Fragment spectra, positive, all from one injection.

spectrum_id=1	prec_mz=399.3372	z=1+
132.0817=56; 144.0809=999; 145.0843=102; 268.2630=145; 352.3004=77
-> Ion formula C26H43N2O+; adduct and structure open. Class: Indoles and derivatives. Estimated probability 1.00. Elutes at 7.6 min.
Peak formulas, by exact mass: 132.0817 = C9H10N+; 144.0809 = C10H10N+; 268.2630 = C17H34NO+ (C9H9N lost); 352.3004 = C25H38N+ (CH5NO lost)

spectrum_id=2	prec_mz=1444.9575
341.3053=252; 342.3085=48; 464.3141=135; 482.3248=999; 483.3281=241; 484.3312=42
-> No annotation. Elutes at 7.6 min.

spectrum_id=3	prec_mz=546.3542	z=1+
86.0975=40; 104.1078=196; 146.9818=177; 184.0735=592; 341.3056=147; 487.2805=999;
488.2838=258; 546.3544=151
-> Level 3: C26H54NO7P | [M+Na]+ | LPC 18:0 or isomer. The spectrum gives chain length, not branching or attachment site. Class: lysophosphatidylcholine. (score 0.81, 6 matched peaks). Elutes at 7.7 min.
Peak formulas, by exact mass: 104.1078 = C5H14NO+; 146.9818 = C2H5NaO4P+; 341.3056 = C21H41O3+; 487.2805 = C23H45NaO7P+ (C3H9N lost); 546.3544 = C26H54NNaO7P+ (precursor)

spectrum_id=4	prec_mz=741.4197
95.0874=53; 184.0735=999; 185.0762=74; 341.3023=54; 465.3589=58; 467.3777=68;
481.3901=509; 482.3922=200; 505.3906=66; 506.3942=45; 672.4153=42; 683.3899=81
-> Unassigned. Elutes at 8.1 min.

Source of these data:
Source given for the study: food metagenome
Mass spectrometer: maXis
Material: beef
Method: C18 reversed-phase UHPLC, maXis Impact, positive mode
Extract: ethanol
Project: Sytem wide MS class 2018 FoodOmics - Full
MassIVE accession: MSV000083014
